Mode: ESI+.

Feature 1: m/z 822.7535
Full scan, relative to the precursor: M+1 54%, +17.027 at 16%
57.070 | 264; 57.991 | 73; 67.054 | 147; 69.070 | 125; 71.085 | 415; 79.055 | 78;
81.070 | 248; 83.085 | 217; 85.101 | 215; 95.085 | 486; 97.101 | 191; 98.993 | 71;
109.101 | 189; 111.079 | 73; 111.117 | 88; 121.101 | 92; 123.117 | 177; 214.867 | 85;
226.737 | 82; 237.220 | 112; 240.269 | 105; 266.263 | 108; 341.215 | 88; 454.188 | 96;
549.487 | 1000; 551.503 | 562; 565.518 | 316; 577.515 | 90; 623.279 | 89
Lipid: TG 48:1 (C51H96O6, [M+NH4]+). Retention 27.7 min. Energy setting: 30.
Peak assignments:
565.518 = C36H69O4+
551.503 = C35H67O4+
549.487 = C35H65O4+
240.269 = C16H34N+
237.220 = C16H29O+
123.117 = C9H15+
121.101 = C9H13+
111.117 = C8H15+
111.079 = C7H11O+
109.101 = C8H13+
97.101 = C7H13+
95.085 = C7H11+
85.101 = C6H13+
83.085 = C6H11+
81.070 = C6H9+
79.055 = C6H7+
71.085 = C5H11+
69.070 = C5H9+
67.054 = C5H7+
57.991 = CNO2+
57.070 = C4H9+

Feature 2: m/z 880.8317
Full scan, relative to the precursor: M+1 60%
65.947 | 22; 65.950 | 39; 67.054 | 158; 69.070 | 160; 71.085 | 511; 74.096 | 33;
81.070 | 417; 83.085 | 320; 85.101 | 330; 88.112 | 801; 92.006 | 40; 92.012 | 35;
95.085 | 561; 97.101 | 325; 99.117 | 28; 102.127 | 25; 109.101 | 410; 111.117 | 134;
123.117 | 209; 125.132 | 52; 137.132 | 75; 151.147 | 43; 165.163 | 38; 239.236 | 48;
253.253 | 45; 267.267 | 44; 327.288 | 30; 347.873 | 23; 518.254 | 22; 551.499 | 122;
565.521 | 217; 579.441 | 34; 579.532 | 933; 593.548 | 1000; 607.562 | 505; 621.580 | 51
The ion is C55H110NO6+. Class: Glycerolipids. (p = 0.99). Retention 27.7 min. Energy setting: 30.
Peak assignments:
621.580 = C40H77O4+
593.548 = C38H73O4+
579.532 = C37H71O4+
267.267 = C18H35O+
239.236 = C16H31O+
151.147 = C11H19+
137.132 = C10H17+
125.132 = C9H17+
123.117 = C9H15+
111.117 = C8H15+
109.101 = C8H13+
97.101 = C7H13+
95.085 = C7H11+
85.101 = C6H13+
83.085 = C6H11+
81.070 = C6H9+
71.085 = C5H11+
69.070 = C5H9+
67.054 = C5H7+

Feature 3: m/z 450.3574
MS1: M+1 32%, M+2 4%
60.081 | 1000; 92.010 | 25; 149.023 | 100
The ion is C27H48NO4+. (p = 0.97). Retention 27.7 min. Energy setting: 30.
Peak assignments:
149.023 = C8H5O3+
60.081 = C3H10N+

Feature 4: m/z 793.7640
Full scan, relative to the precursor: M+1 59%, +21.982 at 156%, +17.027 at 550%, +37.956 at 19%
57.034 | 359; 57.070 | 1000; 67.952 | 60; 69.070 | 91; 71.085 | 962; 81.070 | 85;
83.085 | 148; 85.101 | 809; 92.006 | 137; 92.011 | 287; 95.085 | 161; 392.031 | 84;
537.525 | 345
Ion C51H101O5+, likely [M+H]+ of C51H100O5; structure open. Class: Glycerolipids. (p = 0.92). Retention 27.7 min. Energy setting: 30.
Peak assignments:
537.525 = C35H69O3+
95.085 = C7H11+
85.101 = C6H13+
83.085 = C6H11+
81.070 = C6H9+
71.085 = C5H11+
69.070 = C5H9+
57.070 = C4H9+
57.034 = C3H5O+

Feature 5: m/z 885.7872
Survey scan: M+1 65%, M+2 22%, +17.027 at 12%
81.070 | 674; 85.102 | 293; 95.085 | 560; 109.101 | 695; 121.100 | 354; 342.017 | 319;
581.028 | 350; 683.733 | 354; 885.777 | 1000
Ion formula probably C55H106NaO6+. Retention 27.7 min. Energy setting: 30.
Peak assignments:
885.777 = C55H106NaO6+ precursor
121.100 = C9H13+
109.101 = C8H13+
95.085 = C7H11+
85.102 = C6H13+
81.070 = C6H9+

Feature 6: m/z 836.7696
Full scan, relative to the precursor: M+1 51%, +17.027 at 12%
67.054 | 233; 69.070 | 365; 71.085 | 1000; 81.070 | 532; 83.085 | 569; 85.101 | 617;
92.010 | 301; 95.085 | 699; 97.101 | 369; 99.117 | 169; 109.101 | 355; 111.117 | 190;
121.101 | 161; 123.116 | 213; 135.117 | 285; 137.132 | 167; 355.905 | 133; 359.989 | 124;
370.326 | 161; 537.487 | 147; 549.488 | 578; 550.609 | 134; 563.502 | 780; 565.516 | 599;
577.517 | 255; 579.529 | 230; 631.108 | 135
Lipid: TG 49:1 (C52H98O6, [M+NH4]+). Sum composition; the individual chains are not resolved. Retention 27.7 min. Energy setting: 30.
Peak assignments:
577.517 = C37H69O4+
565.516 = C36H69O4+
563.502 = C36H67O4+
549.488 = C35H65O4+
537.487 = C34H65O4+
137.132 = C10H17+
135.117 = C10H15+
123.116 = C9H15+
121.101 = C9H13+
111.117 = C8H15+
109.101 = C8H13+
99.117 = C7H15+
97.101 = C7H13+
95.085 = C7H11+
85.101 = C6H13+
83.085 = C6H11+
81.070 = C6H9+
71.085 = C5H11+
69.070 = C5H9+
67.054 = C5H7+

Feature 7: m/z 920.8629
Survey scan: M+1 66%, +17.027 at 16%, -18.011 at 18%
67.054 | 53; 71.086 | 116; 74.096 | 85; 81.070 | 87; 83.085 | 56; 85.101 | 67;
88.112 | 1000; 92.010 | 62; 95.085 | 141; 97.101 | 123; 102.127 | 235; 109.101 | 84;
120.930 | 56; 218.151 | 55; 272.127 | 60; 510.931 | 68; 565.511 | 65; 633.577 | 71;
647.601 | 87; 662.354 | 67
The ion is C58H114NO6+. Class: Glycerolipids. (p = 0.98). Retention 27.8 min. Energy setting: 30.
Peak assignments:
109.101 = C8H13+
97.101 = C7H13+
95.085 = C7H11+
85.101 = C6H13+
83.085 = C6H11+
81.070 = C6H9+
71.086 = C5H11+
67.054 = C5H7+

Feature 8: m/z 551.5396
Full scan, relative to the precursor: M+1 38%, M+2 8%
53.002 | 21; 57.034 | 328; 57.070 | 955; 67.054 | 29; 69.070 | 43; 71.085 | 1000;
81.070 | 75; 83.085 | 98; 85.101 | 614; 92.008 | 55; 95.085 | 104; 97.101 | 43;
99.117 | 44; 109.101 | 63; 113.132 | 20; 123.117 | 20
Level 4: C36H71O3+. Retention 27.8 min. Energy setting: 30.
Peak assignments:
109.101 = C8H13+
99.117 = C7H15+
97.101 = C7H13+
95.085 = C7H11+
85.101 = C6H13+
83.085 = C6H11+
81.070 = C6H9+
71.085 = C5H11+
69.070 = C5H9+
57.070 = C4H9+
57.034 = C3H5O+

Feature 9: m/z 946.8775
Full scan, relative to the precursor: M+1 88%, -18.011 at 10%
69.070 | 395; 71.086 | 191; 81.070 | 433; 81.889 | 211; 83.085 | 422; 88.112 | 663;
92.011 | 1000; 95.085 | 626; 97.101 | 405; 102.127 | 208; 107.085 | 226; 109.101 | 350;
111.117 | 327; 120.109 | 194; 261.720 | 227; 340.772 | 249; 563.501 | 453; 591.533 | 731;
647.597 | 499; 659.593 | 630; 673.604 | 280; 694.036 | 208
The ion is C60H116NO6+. Class: Glycerolipids. (p = 0.99). Retention 27.8 min. Energy setting: 30.
Peak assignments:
647.597 = C42H79O4+
591.533 = C38H71O4+
563.501 = C36H67O4+
111.117 = C8H15+
109.101 = C8H13+
107.085 = C8H11+
97.101 = C7H13+
95.085 = C7H11+
83.085 = C6H11+
81.070 = C6H9+
71.086 = C5H11+
69.070 = C5H9+

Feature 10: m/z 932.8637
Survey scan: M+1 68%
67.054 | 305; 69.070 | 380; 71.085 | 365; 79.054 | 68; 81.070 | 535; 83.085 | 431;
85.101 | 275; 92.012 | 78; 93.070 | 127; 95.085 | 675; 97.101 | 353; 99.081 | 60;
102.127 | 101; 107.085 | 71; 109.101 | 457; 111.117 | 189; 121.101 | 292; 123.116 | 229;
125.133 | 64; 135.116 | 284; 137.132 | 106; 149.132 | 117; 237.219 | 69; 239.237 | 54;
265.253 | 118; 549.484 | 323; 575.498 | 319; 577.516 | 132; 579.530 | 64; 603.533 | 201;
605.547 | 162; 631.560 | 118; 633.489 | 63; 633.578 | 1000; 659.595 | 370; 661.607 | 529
The ion is C59H114NO6+. (p = 1.00). Retention 27.8 min. Energy setting: 30.
Peak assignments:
659.595 = C43H79O4+
633.578 = C41H77O4+
605.547 = C39H73O4+
603.533 = C39H71O4+
577.516 = C37H69O4+
549.484 = C35H65O4+
265.253 = C18H33O+
149.132 = C11H17+
137.132 = C10H17+
135.116 = C10H15+
125.133 = C9H17+
123.116 = C9H15+
121.101 = C9H13+
111.117 = C8H15+
109.101 = C8H13+
107.085 = C8H11+
99.081 = C6H11O+
97.101 = C7H13+
95.085 = C7H11+
93.070 = C7H9+
85.101 = C6H13+
83.085 = C6H11+
81.070 = C6H9+
79.054 = C6H7+
71.085 = C5H11+
69.070 = C5H9+
67.054 = C5H7+

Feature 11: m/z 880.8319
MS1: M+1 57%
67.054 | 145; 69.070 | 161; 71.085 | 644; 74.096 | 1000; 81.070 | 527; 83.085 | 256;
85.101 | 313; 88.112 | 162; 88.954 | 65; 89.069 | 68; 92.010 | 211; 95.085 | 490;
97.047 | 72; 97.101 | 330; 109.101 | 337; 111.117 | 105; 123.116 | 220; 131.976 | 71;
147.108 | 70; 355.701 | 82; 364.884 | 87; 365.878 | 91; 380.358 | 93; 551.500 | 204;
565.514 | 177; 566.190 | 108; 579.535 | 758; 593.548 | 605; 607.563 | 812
The ion is C55H110NO6+. (p = 1.00). Retention 27.8 min. Energy setting: 30.
Peak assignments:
607.563 = C39H75O4+
593.548 = C38H73O4+
579.535 = C37H71O4+
551.500 = C35H67O4+
123.116 = C9H15+
111.117 = C8H15+
109.101 = C8H13+
97.101 = C7H13+
95.085 = C7H11+
85.101 = C6H13+
83.085 = C6H11+
81.070 = C6H9+
71.085 = C5H11+
69.070 = C5H9+
67.054 = C5H7+

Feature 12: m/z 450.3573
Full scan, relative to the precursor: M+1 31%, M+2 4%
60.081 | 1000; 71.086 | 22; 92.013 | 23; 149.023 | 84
Ion formula probably C27H48NO4+. (p = 0.56). Retention 27.8 min. Energy setting: 30.
Peak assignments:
149.023 = C8H5O3+
60.081 = C3H10N+

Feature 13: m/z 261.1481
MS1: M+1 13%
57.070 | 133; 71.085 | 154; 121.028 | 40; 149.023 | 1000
The ion is C16H21O3+. Class: Benzene and substituted derivatives. (p = 1.00). Retention 27.8 min. Energy setting: 30.
Peak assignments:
149.023 = C8H5O3+
71.085 = C5H11+
57.070 = C4H9+

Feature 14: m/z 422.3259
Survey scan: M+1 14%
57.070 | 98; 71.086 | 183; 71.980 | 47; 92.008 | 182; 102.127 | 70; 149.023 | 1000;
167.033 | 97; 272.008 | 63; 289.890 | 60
Ion C25H44NO4+, likely [M+NH4]+ of C25H40O4; structure open. Class: Benzene and substituted derivatives. (p = 0.92). Retention 27.8 min. Energy setting: 30.
Peak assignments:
167.033 = C8H7O4+
149.023 = C8H5O3+
71.086 = C5H11+
57.070 = C4H9+

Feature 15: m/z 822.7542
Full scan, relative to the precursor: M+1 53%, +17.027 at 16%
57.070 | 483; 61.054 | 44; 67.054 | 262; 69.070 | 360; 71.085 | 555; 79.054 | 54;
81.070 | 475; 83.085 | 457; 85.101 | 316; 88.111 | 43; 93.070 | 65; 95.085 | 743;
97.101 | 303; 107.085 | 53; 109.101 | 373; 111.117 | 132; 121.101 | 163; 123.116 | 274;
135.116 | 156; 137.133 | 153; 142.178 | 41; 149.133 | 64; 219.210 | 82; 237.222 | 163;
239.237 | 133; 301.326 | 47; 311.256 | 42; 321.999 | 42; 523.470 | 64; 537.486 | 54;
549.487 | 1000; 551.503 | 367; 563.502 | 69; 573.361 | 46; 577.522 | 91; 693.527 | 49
Level 3: TG 48:1 | C51H96O6 | [M+NH4]+. Retention 27.8 min. Energy setting: 30.
Peak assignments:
563.502 = C36H67O4+
551.503 = C35H67O4+
549.487 = C35H65O4+
537.486 = C34H65O4+
523.470 = C33H63O4+
237.222 = C16H29O+
219.210 = C16H27+
149.133 = C11H17+
137.133 = C10H17+
135.116 = C10H15+
123.116 = C9H15+
121.101 = C9H13+
111.117 = C8H15+
109.101 = C8H13+
107.085 = C8H11+
97.101 = C7H13+
95.085 = C7H11+
93.070 = C7H9+
88.111 = C5H14N+
85.101 = C6H13+
83.085 = C6H11+
81.070 = C6H9+
79.054 = C6H7+
71.085 = C5H11+
69.070 = C5H9+
67.054 = C5H7+
57.070 = C4H9+

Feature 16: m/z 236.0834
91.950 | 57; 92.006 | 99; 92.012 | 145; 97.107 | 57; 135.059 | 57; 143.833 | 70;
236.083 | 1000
Unknown. Retention 27.8 min. Energy setting: 30.

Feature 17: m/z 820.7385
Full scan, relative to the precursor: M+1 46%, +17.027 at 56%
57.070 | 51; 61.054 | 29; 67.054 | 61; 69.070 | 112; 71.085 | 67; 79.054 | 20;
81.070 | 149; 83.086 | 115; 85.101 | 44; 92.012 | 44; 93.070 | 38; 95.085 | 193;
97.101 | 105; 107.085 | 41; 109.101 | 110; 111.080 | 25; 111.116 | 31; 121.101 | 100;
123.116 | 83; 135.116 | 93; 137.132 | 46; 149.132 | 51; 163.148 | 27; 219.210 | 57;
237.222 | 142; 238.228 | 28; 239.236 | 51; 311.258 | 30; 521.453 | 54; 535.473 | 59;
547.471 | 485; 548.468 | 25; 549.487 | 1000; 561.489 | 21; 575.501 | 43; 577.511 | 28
[M+NH4]+ of TG 48:2, C51H94O6 (rule-based lipid annotation). Retention 27.8 min. Energy setting: 30.
Peak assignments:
575.501 = C37H67O4+
549.487 = C35H65O4+
547.471 = C35H63O4+
521.453 = C33H61O4+
239.236 = C16H31O+
237.222 = C16H29O+
219.210 = C16H27+
149.132 = C11H17+
137.132 = C10H17+
135.116 = C10H15+
123.116 = C9H15+
121.101 = C9H13+
109.101 = C8H13+
107.085 = C8H11+
97.101 = C7H13+
95.085 = C7H11+
85.101 = C6H13+
83.086 = C6H11+
81.070 = C6H9+
71.085 = C5H11+
69.070 = C5H9+
67.054 = C5H7+
57.070 = C4H9+

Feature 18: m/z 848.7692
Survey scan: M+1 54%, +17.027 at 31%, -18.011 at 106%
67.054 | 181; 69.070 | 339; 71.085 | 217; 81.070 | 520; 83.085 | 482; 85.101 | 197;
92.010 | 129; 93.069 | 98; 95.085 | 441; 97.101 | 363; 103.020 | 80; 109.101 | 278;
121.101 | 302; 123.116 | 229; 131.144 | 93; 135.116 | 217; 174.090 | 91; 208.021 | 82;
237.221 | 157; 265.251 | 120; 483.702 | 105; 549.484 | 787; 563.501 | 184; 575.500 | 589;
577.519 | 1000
[M+NH4]+ of TG 50:2, C53H98O6 (rule-based lipid annotation). Retention 27.8 min. Energy setting: 30.
Peak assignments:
577.519 = C37H69O4+
575.500 = C37H67O4+
563.501 = C36H67O4+
265.251 = C18H33O+
237.221 = C16H29O+
174.090 = C11H12NO+
135.116 = C10H15+
131.144 = C8H19O+
123.116 = C9H15+
121.101 = C9H13+
109.101 = C8H13+
97.101 = C7H13+
95.085 = C7H11+
93.069 = C7H9+
85.101 = C6H13+
83.085 = C6H11+
81.070 = C6H9+
71.085 = C5H11+
69.070 = C5H9+
67.054 = C5H7+

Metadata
Sample origin: Mus musculus
Mass spectrometer: Thermo Q Exactive Orbitrap
Time: 96 h
Genotype: wild type
Dose: 100 uM
Strain: 3T3-L1
Material: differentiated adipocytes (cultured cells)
Treatment: branched-chain fatty acid mix (iso-FA 16:0, iso-FA 17:0, anteiso-FA 17:0)
Title: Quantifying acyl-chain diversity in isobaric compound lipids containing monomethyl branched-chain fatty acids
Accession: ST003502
